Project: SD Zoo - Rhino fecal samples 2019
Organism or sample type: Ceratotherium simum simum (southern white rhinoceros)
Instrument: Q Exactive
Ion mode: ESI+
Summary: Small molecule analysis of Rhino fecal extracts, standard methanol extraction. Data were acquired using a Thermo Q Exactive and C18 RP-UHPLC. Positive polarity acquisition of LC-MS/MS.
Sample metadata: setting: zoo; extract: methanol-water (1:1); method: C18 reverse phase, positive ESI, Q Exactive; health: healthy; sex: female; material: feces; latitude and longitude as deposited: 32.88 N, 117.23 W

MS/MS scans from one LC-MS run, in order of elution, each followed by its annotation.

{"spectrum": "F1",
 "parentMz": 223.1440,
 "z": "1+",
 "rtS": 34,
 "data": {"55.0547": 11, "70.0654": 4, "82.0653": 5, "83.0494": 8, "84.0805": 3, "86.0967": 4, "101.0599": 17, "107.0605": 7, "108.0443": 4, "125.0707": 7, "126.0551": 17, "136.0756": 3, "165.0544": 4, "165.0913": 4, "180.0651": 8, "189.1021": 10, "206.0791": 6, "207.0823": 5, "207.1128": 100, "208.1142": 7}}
The ion is C12H19N2O2+. Estimated probability 0.94.
Fragment ions: 207.1128 = C11H15N2O2+ loss of CH4 | 189.1021 = C11H13N2O+ loss of CH6O | 126.0551 = C6H8NO2+ loss of C6H11N | 125.0707 = C6H9N2O+ loss of C6H10O | 107.0605 = C6H7N2+ | 101.0599 = C5H9O2+ | 83.0494 = C5H7O+ | 82.0653 = C5H8N+ | 55.0547 = C4H7+

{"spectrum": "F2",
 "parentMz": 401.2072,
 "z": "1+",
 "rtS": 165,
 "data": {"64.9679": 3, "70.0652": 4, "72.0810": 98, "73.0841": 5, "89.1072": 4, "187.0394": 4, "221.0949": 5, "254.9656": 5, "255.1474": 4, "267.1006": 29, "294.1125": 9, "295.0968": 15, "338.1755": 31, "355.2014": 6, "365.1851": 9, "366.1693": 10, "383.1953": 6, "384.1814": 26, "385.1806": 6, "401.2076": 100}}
C22H29N2O5+; most likely C22H28N2O5 as [M+H]+. No structure assigned. Estimated probability 0.94.
Fragment ions: 401.2076 = C22H29N2O5+ (precursor) | 384.1814 = C22H26NO5+ loss of NH3 | 383.1953 = C22H27N2O4+ loss of H2O | 366.1693 = C22H24NO4+ loss of H2O + NH3 | 365.1851 = C22H25N2O3+ loss of 2 H2O | 355.2014 = C21H27N2O3+ loss of CH2O2 | 338.1755 = C21H24NO3+ loss of CH5NO2 | 267.1006 = C17H15O3+ | 187.0394 = C11H7O3+ | 89.1072 = C4H13N2+ | 72.0810 = C4H10N+ | 70.0652 = C4H8N+

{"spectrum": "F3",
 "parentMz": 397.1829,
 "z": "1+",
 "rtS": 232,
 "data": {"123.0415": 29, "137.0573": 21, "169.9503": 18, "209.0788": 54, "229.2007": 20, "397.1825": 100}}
The ion is C18H30NaO8+. Estimated probability 0.95.
Fragment ions: 397.1825 = C18H30NaO8+ (precursor) | 209.0788 = C9H14NaO4+ | 137.0573 = C6H10NaO2+ | 123.0415 = C5H8NaO2+
Structure candidates for C18H30O8 [M+Na]+, most likely first: 0.35 tetraethyl hexane-1,1,6,6-tetracarboxylate, CCOC(=O)C(CCCCC(C(=O)OCC)C(=O)OCC)C(=O)OCC | 0.06 tetraethyl 2-propan-2-ylpropane-1,1,3,3-tetracarboxylate, CCOC(=O)C(C(=O)OCC)C(C(C)C)C(C(=O)OCC)C(=O)OCC | 0.59 other

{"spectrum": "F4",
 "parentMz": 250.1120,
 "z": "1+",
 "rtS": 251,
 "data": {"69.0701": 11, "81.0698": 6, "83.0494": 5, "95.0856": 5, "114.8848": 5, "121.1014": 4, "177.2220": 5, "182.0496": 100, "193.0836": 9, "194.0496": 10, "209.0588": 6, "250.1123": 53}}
C11H16N5S+; most likely C11H15N5S as [M+H]+. No structure assigned. Estimated probability 0.94.
Fragment ions: 250.1123 = C11H16N5S+ (precursor) | 194.0496 = C7H8N5S+ loss of C4H8 | 182.0496 = C6H8N5S+ loss of C5H8 | 95.0856 = C7H11+ | 81.0698 = C6H9+ | 69.0701 = C5H9+
Structure candidates for C11H15N5S [M+H]+, most likely first: 0.22 N-(3-methylbut-2-enyl)-2-methylsulfanyl-7H-purin-6-amine, CSc1nc(NCC=C(C)C)c2[nH]cnc2n1 | 0.78 other

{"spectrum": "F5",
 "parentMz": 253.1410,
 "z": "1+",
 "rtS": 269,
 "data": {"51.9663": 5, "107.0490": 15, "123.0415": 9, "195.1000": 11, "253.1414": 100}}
The ion is C12H22NaO4+. Estimated probability 0.94.
Fragment ions: 253.1414 = C12H22NaO4+ (precursor) | 195.1000 = C9H16NaO3+ loss of C3H6O | 123.0415 = C5H8NaO2+ | 107.0490 = C7H7O+

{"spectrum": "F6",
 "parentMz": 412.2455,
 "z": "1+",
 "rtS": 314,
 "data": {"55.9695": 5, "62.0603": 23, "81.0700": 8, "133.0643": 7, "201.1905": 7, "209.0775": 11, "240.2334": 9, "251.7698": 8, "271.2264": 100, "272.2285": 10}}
Lipid: LPE 13:0 (C18H38NO7P, [M+H]+). The spectrum gives chain length, not branching or attachment site.
Fragment ions: 271.2264 = C16H31O3+ | 133.0643 = C9H9O+ | 81.0700 = C6H9+ | 62.0603 = C2H8NO+

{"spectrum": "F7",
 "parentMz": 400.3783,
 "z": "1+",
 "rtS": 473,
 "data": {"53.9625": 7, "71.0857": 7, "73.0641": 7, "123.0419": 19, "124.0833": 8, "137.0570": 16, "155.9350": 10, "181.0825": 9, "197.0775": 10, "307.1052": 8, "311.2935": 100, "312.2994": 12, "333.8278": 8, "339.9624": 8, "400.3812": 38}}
The ion is C24H50NO3+. Estimated probability 0.91.
Fragment ions: 400.3812 = C24H50NO3+ (precursor) | 311.2935 = C20H39O2+ loss of C4H11NO | 73.0641 = C4H9O+ | 71.0857 = C5H11+
